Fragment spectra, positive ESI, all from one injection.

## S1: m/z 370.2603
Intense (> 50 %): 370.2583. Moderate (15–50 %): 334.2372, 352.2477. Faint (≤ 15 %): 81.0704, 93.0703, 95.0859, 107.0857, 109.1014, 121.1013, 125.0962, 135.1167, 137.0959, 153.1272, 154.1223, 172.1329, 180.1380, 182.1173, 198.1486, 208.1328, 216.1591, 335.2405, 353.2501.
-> The ion is C20H36NO5+. (p = 0.99). tR 249 s.
Assigned peaks: 370.2583 = C20H36NO5+ (precursor); 352.2477 = C20H34NO4+; 334.2372 = C20H32NO3+; 216.1591 = C11H22NO3+; 208.1328 = C12H18NO2+; 198.1486 = C11H20NO2+; 182.1173 = C10H16NO2+; 180.1380 = C11H18NO+; 172.1329 = C9H18NO2+; 154.1223 = C9H16NO+; 153.1272 = C10H17O+; 137.0959 = C9H13O+; 135.1167 = C10H15+; 109.1014 = C8H13+; 107.0857 = C8H11+; 95.0859 = C7H11+; 93.0703 = C7H9+; 81.0704 = C6H9+

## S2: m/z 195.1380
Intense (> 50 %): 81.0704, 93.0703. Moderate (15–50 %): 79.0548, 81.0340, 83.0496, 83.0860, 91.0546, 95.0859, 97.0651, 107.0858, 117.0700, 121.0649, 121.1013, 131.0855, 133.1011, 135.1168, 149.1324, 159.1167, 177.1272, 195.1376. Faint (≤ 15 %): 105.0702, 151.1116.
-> The ion is C12H19O2+. (p = 1.00). tR 247 s.
Assigned peaks: 195.1376 = C12H19O2+ (precursor); 177.1272 = C12H17O+; 159.1167 = C12H15+; 151.1116 = C10H15O+; 149.1324 = C11H17+; 135.1168 = C10H15+; 131.0855 = C10H11+; 121.0649 = C8H9O+; 117.0700 = C9H9+; 107.0858 = C8H11+; 105.0702 = C8H9+; 97.0651 = C6H9O+; 95.0859 = C7H11+; 93.0703 = C7H9+; 91.0546 = C7H7+; 83.0860 = C6H11+; 83.0496 = C5H7O+; 81.0704 = C6H9+; 81.0340 = C5H5O+; 79.0548 = C6H7+

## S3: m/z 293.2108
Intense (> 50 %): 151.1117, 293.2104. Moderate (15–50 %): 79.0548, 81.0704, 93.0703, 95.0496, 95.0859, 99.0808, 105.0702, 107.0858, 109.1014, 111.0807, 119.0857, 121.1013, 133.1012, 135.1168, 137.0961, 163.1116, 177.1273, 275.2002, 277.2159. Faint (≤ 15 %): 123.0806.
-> The ion is C18H29O3+. Class: Fatty Acyls. (p = 1.00). tR 243 s.
Assigned peaks: 293.2104 = C18H29O3+ (precursor); 275.2002 = C18H27O2+; 177.1273 = C12H17O+; 163.1116 = C11H15O+; 151.1117 = C10H15O+; 137.0961 = C9H13O+; 135.1168 = C10H15+; 123.0806 = C8H11O+; 119.0857 = C9H11+; 111.0807 = C7H11O+; 109.1014 = C8H13+; 107.0858 = C8H11+; 105.0702 = C8H9+; 99.0808 = C6H11O+; 95.0859 = C7H11+; 95.0496 = C6H7O+; 93.0703 = C7H9+; 81.0704 = C6H9+; 79.0548 = C6H7+

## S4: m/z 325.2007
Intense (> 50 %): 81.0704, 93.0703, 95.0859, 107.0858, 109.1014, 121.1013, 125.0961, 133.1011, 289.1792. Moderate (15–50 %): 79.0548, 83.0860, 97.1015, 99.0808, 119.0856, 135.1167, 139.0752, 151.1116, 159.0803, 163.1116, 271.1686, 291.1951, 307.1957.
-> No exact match. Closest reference: FA 18:3;O2 ([M+H-H2O]+ 293.2111), shifted by +31.9898 (+O2). That gives C18H29O5+. The scaffold is a hypothesis. tR 251 s.
Assigned peaks: 163.1116 = C11H15O+; 151.1116 = C10H15O+; 139.0752 = C8H11O2+; 135.1167 = C10H15+; 119.0856 = C9H11+; 109.1014 = C8H13+; 107.0858 = C8H11+; 97.1015 = C7H13+; 95.0859 = C7H11+; 93.0703 = C7H9+; 83.0860 = C6H11+; 81.0704 = C6H9+; 79.0548 = C6H7+

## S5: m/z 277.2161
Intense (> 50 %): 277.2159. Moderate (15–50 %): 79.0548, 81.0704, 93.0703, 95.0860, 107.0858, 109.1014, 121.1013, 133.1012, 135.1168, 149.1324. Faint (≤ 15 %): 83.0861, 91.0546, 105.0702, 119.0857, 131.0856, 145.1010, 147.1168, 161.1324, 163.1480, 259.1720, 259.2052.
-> The ion is C18H29O2+. (p = 1.00) Possibly an in-source product of S3. tR 243 s.
Assigned peaks: 277.2159 = C18H29O2+ (precursor); 259.2052 = C18H27O+; 163.1480 = C12H19+; 161.1324 = C12H17+; 149.1324 = C11H17+; 147.1168 = C11H15+; 145.1010 = C11H13+; 135.1168 = C10H15+; 131.0856 = C10H11+; 119.0857 = C9H11+; 109.1014 = C8H13+; 107.0858 = C8H11+; 105.0702 = C8H9+; 95.0860 = C7H11+; 93.0703 = C7H9+; 91.0546 = C7H7+; 83.0861 = C6H11+; 81.0704 = C6H9+; 79.0548 = C6H7+

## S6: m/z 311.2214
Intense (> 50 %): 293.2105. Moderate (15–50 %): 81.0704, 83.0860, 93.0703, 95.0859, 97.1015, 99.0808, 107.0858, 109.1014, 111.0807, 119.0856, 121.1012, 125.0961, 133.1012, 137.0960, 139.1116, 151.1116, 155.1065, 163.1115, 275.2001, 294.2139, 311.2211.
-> The ion is C18H31O4+. (p = 1.00). tR 245 s.
Assigned peaks: 311.2211 = C18H31O4+ (precursor); 293.2105 = C18H29O3+; 275.2001 = C18H27O2+; 163.1115 = C11H15O+; 155.1065 = C9H15O2+; 151.1116 = C10H15O+; 139.1116 = C9H15O+; 137.0960 = C9H13O+; 119.0856 = C9H11+; 111.0807 = C7H11O+; 109.1014 = C8H13+; 107.0858 = C8H11+; 99.0808 = C6H11O+; 97.1015 = C7H13+; 95.0859 = C7H11+; 93.0703 = C7H9+; 83.0860 = C6H11+; 81.0704 = C6H9+

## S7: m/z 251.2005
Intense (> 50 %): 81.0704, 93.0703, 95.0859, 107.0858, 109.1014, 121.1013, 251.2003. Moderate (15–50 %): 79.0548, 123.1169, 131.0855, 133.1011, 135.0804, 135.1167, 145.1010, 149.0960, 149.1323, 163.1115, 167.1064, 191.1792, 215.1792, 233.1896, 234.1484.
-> The ion is C16H27O2+. (p = 1.00). tR 246 s.
Assigned peaks: 251.2003 = C16H27O2+ (precursor); 233.1896 = C16H25O+; 215.1792 = C16H23+; 191.1792 = C14H23+; 167.1064 = C10H15O2+; 163.1115 = C11H15O+; 149.1323 = C11H17+; 149.0960 = C10H13O+; 135.1167 = C10H15+; 135.0804 = C9H11O+; 131.0855 = C10H11+; 123.1169 = C9H15+; 109.1014 = C8H13+; 107.0858 = C8H11+; 95.0859 = C7H11+; 93.0703 = C7H9+; 81.0704 = C6H9+; 79.0548 = C6H7+

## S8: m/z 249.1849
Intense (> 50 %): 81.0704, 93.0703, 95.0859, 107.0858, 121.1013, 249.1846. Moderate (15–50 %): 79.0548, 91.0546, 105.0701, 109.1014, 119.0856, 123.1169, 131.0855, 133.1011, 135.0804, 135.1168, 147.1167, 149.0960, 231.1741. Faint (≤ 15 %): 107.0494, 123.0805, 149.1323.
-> The ion is C16H25O2+. (p = 1.00). tR 249 s.
Assigned peaks: 249.1846 = C16H25O2+ (precursor); 231.1741 = C16H23O+; 149.1323 = C11H17+; 149.0960 = C10H13O+; 147.1167 = C11H15+; 135.1168 = C10H15+; 135.0804 = C9H11O+; 131.0855 = C10H11+; 123.1169 = C9H15+; 123.0805 = C8H11O+; 119.0856 = C9H11+; 109.1014 = C8H13+; 107.0858 = C8H11+; 107.0494 = C7H7O+; 105.0701 = C8H9+; 95.0859 = C7H11+; 93.0703 = C7H9+; 91.0546 = C7H7+; 81.0704 = C6H9+; 79.0548 = C6H7+

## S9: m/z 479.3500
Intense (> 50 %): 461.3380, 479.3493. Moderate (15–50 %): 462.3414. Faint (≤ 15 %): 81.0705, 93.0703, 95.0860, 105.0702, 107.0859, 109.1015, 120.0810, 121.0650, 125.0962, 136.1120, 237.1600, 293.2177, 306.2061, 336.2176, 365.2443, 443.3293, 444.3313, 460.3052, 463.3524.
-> Unassigned. tR 244 s.

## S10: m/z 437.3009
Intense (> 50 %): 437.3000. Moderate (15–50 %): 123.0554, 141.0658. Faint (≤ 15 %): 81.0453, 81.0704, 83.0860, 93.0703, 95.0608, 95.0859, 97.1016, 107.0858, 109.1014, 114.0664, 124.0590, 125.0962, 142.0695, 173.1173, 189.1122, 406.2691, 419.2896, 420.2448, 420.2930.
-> C24H41N2O5+; most likely C24H40N2O5 as [M+H]+. No structure assigned. (p = 0.76). tR 245 s.
Assigned peaks: 437.3000 = C24H41N2O5+ (precursor); 419.2896 = C24H39N2O4+; 173.1173 = C9H17O3+; 141.0658 = C6H9N2O2+; 123.0554 = C6H7N2O+; 109.1014 = C8H13+; 107.0858 = C8H11+; 97.1016 = C7H13+; 95.0859 = C7H11+; 95.0608 = C5H7N2+; 83.0860 = C6H11+; 81.0453 = C4H5N2+

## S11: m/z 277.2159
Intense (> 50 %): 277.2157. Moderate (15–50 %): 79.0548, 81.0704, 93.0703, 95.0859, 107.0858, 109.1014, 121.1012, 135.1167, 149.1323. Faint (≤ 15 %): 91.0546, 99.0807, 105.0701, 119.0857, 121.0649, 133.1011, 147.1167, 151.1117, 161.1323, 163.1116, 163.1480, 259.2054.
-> The ion is C18H29O2+. (p = 1.00). tR 237 s.
Assigned peaks: 277.2157 = C18H29O2+ (precursor); 259.2054 = C18H27O+; 163.1480 = C12H19+; 163.1116 = C11H15O+; 161.1323 = C12H17+; 151.1117 = C10H15O+; 149.1323 = C11H17+; 147.1167 = C11H15+; 135.1167 = C10H15+; 121.0649 = C8H9O+; 119.0857 = C9H11+; 109.1014 = C8H13+; 107.0858 = C8H11+; 105.0701 = C8H9+; 99.0807 = C6H11O+; 95.0859 = C7H11+; 93.0703 = C7H9+; 91.0546 = C7H7+; 81.0704 = C6H9+; 79.0548 = C6H7+

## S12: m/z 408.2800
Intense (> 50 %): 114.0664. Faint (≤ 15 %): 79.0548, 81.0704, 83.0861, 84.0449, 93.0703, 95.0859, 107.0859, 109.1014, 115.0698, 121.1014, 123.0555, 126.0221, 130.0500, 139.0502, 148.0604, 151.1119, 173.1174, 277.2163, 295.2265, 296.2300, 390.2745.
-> No confident match or formula. tR 240 s.

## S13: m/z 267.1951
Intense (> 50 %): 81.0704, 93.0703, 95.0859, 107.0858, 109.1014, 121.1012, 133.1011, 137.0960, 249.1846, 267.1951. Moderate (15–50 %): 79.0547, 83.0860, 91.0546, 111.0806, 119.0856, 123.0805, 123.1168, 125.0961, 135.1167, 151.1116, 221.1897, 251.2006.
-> The ion is C16H27O3+. (p = 0.97). tR 238 s.
Assigned peaks: 267.1951 = C16H27O3+ (precursor); 249.1846 = C16H25O2+; 221.1897 = C15H25O+; 151.1116 = C10H15O+; 137.0960 = C9H13O+; 135.1167 = C10H15+; 123.1168 = C9H15+; 123.0805 = C8H11O+; 119.0856 = C9H11+; 111.0806 = C7H11O+; 109.1014 = C8H13+; 107.0858 = C8H11+; 95.0859 = C7H11+; 93.0703 = C7H9+; 91.0546 = C7H7+; 83.0860 = C6H11+; 81.0704 = C6H9+; 79.0547 = C6H7+

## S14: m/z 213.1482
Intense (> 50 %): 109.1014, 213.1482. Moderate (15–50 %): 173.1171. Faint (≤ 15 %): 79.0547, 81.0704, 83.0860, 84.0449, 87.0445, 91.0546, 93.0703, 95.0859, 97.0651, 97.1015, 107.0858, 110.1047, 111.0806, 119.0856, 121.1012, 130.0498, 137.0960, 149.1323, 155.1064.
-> The ion is C12H21O3+. (p = 1.00). tR 237 s.
Assigned peaks: 213.1482 = C12H21O3+ (precursor); 173.1171 = C9H17O3+; 155.1064 = C9H15O2+; 149.1323 = C11H17+; 137.0960 = C9H13O+; 119.0856 = C9H11+; 111.0806 = C7H11O+; 109.1014 = C8H13+; 107.0858 = C8H11+; 97.1015 = C7H13+; 97.0651 = C6H9O+; 95.0859 = C7H11+; 93.0703 = C7H9+; 91.0546 = C7H7+; 87.0445 = C4H7O2+; 83.0860 = C6H11+; 81.0704 = C6H9+; 79.0547 = C6H7+

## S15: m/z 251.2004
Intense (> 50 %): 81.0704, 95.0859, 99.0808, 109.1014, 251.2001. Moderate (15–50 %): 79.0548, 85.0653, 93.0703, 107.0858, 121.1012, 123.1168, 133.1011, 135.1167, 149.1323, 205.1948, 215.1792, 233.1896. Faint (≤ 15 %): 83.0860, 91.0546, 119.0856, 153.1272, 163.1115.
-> The ion is C16H27O2+. (p = 1.00). tR 234 s.
Assigned peaks: 251.2001 = C16H27O2+ (precursor); 233.1896 = C16H25O+; 215.1792 = C16H23+; 205.1948 = C15H25+; 163.1115 = C11H15O+; 153.1272 = C10H17O+; 149.1323 = C11H17+; 135.1167 = C10H15+; 123.1168 = C9H15+; 119.0856 = C9H11+; 109.1014 = C8H13+; 107.0858 = C8H11+; 99.0808 = C6H11O+; 95.0859 = C7H11+; 93.0703 = C7H9+; 91.0546 = C7H7+; 85.0653 = C5H9O+; 83.0860 = C6H11+; 81.0704 = C6H9+; 79.0548 = C6H7+

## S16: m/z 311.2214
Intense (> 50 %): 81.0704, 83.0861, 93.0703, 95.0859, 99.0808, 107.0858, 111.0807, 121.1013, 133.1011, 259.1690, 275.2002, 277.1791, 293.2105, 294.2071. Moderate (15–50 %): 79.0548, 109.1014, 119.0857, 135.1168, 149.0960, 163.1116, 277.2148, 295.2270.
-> The ion is C18H31O4+. (p = 1.00). tR 251 s.
Assigned peaks: 293.2105 = C18H29O3+; 275.2002 = C18H27O2+; 259.1690 = C17H23O2+; 163.1116 = C11H15O+; 149.0960 = C10H13O+; 135.1168 = C10H15+; 119.0857 = C9H11+; 111.0807 = C7H11O+; 109.1014 = C8H13+; 107.0858 = C8H11+; 99.0808 = C6H11O+; 95.0859 = C7H11+; 93.0703 = C7H9+; 83.0861 = C6H11+; 81.0704 = C6H9+; 79.0548 = C6H7+

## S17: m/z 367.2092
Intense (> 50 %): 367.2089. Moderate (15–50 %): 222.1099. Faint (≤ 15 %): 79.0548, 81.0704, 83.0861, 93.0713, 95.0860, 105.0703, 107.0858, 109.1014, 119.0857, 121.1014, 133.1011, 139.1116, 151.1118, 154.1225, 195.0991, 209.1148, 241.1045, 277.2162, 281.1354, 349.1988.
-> C18H32NaO6+; most likely C18H32O6 as [M+Na]+. No structure assigned. (p = 0.93). tR 241 s.
Assigned peaks: 367.2089 = C18H32NaO6+ (precursor); 349.1988 = C18H30NaO5+; 281.1354 = C13H22NaO5+; 241.1045 = C10H18NaO5+; 209.1148 = C10H18NaO3+; 195.0991 = C9H16NaO3+; 151.1118 = C10H15O+; 139.1116 = C9H15O+; 119.0857 = C9H11+; 109.1014 = C8H13+; 107.0858 = C8H11+; 105.0703 = C8H9+; 95.0860 = C7H11+; 83.0861 = C6H11+; 81.0704 = C6H9+; 79.0548 = C6H7+

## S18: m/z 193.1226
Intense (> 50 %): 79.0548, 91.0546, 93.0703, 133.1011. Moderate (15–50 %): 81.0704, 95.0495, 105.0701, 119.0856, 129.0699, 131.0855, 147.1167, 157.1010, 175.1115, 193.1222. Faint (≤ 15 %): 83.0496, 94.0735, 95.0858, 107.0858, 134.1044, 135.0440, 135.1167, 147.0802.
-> The ion is C12H17O2+. (p = 1.00). tR 234 s.
Assigned peaks: 193.1222 = C12H17O2+ (precursor); 175.1115 = C12H15O+; 157.1010 = C12H13+; 147.1167 = C11H15+; 147.0802 = C10H11O+; 135.1167 = C10H15+; 135.0440 = C8H7O2+; 131.0855 = C10H11+; 129.0699 = C10H9+; 119.0856 = C9H11+; 107.0858 = C8H11+; 105.0701 = C8H9+; 95.0858 = C7H11+; 95.0495 = C6H7O+; 93.0703 = C7H9+; 91.0546 = C7H7+; 83.0496 = C5H7O+; 81.0704 = C6H9+; 79.0548 = C6H7+

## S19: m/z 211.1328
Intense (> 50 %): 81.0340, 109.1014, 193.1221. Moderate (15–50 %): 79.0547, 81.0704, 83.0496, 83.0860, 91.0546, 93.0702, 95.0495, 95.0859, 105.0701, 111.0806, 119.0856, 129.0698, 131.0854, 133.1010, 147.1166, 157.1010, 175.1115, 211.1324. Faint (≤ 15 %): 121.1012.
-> The ion is C12H19O3+. (p = 1.00). tR 240 s.
Assigned peaks: 211.1324 = C12H19O3+ (precursor); 193.1221 = C12H17O2+; 175.1115 = C12H15O+; 157.1010 = C12H13+; 147.1166 = C11H15+; 131.0854 = C10H11+; 129.0698 = C10H9+; 119.0856 = C9H11+; 111.0806 = C7H11O+; 109.1014 = C8H13+; 105.0701 = C8H9+; 95.0859 = C7H11+; 95.0495 = C6H7O+; 93.0702 = C7H9+; 91.0546 = C7H7+; 83.0860 = C6H11+; 83.0496 = C5H7O+; 81.0704 = C6H9+; 81.0340 = C5H5O+; 79.0547 = C6H7+

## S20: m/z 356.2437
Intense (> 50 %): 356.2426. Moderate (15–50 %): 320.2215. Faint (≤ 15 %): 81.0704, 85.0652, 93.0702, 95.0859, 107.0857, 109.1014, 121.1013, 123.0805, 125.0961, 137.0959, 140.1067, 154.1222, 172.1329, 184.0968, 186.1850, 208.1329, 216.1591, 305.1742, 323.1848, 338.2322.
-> Tentative composition C19H34NO5+. (p = 0.83). tR 234 s.
Assigned peaks: 356.2426 = C19H34NO5+ (precursor); 338.2322 = C19H32NO4+; 320.2215 = C19H30NO3+; 216.1591 = C11H22NO3+; 208.1329 = C12H18NO2+; 186.1850 = C11H24NO+; 184.0968 = C9H14NO3+; 172.1329 = C9H18NO2+; 154.1222 = C9H16NO+; 140.1067 = C8H14NO+; 137.0959 = C9H13O+; 123.0805 = C8H11O+; 109.1014 = C8H13+; 107.0857 = C8H11+; 95.0859 = C7H11+; 93.0702 = C7H9+; 85.0652 = C5H9O+; 81.0704 = C6H9+

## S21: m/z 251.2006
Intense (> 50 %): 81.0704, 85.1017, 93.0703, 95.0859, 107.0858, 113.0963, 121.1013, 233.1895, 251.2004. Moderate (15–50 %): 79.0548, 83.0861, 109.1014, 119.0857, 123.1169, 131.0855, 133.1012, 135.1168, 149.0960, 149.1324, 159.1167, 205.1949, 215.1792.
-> The ion is C16H27O2+. (p = 1.00). tR 241 s.
Assigned peaks: 251.2004 = C16H27O2+ (precursor); 233.1895 = C16H25O+; 215.1792 = C16H23+; 205.1949 = C15H25+; 149.1324 = C11H17+; 149.0960 = C10H13O+; 135.1168 = C10H15+; 131.0855 = C10H11+; 123.1169 = C9H15+; 119.0857 = C9H11+; 113.0963 = C7H13O+; 109.1014 = C8H13+; 107.0858 = C8H11+; 95.0859 = C7H11+; 93.0703 = C7H9+; 85.1017 = C6H13+; 83.0861 = C6H11+; 81.0704 = C6H9+; 79.0548 = C6H7+

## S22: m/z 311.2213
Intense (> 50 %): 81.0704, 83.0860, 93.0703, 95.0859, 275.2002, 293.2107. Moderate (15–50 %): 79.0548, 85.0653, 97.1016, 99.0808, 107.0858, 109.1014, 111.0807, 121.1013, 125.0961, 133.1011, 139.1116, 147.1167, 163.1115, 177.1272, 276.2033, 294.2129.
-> The ion is C18H31O4+. (p = 1.00). tR 235 s.
Assigned peaks: 293.2107 = C18H29O3+; 275.2002 = C18H27O2+; 177.1272 = C12H17O+; 163.1115 = C11H15O+; 147.1167 = C11H15+; 139.1116 = C9H15O+; 111.0807 = C7H11O+; 109.1014 = C8H13+; 107.0858 = C8H11+; 99.0808 = C6H11O+; 97.1016 = C7H13+; 95.0859 = C7H11+; 93.0703 = C7H9+; 85.0653 = C5H9O+; 83.0860 = C6H11+; 81.0704 = C6H9+; 79.0548 = C6H7+

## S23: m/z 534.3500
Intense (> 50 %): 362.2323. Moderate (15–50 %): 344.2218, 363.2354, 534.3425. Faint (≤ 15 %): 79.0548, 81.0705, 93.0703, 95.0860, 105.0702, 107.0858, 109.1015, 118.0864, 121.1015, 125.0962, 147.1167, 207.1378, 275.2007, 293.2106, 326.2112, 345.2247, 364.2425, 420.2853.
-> No confident match or formula. tR 232 s.

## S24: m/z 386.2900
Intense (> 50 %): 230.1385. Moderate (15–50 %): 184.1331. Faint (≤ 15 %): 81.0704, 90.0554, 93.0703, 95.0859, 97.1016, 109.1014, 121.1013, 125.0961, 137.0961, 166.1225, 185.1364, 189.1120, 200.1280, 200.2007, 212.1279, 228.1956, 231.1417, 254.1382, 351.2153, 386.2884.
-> Tentative composition C21H40NO5+. (p = 0.65). tR 244 s.
Assigned peaks: 386.2884 = C21H40NO5+ (precursor); 230.1385 = C11H20NO4+; 228.1956 = C13H26NO2+; 212.1279 = C11H18NO3+; 200.2007 = C12H26NO+; 200.1280 = C10H18NO3+; 189.1120 = C9H17O4+; 184.1331 = C10H18NO2+; 166.1225 = C10H16NO+; 137.0961 = C9H13O+; 109.1014 = C8H13+; 97.1016 = C7H13+; 95.0859 = C7H11+; 90.0554 = C3H8NO2+; 81.0704 = C6H9+

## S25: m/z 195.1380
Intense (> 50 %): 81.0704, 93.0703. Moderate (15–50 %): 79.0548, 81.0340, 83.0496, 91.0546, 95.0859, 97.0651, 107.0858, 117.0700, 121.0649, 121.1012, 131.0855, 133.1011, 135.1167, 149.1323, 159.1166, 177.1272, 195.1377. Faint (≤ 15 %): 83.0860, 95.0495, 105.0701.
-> The ion is C12H19O2+. (p = 1.00). tR 241 s.
Assigned peaks: 195.1377 = C12H19O2+ (precursor); 177.1272 = C12H17O+; 159.1166 = C12H15+; 149.1323 = C11H17+; 135.1167 = C10H15+; 131.0855 = C10H11+; 121.0649 = C8H9O+; 117.0700 = C9H9+; 107.0858 = C8H11+; 105.0701 = C8H9+; 97.0651 = C6H9O+; 95.0859 = C7H11+; 95.0495 = C6H7O+; 93.0703 = C7H9+; 91.0546 = C7H7+; 83.0860 = C6H11+; 83.0496 = C5H7O+; 81.0704 = C6H9+; 81.0340 = C5H5O+; 79.0548 = C6H7+

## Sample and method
Species named by the depositors: Homo sapiens
Instrument: Q Exactive
Preparation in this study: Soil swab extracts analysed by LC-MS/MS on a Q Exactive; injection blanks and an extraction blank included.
Material: soil beneath corpse left hip
Health: post rupture
Setting: pine forest
Time: 14 days since placement
Treatment: corpse decomposition
Project: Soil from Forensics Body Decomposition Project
Keywords: Corpse, Swab, Decomposition
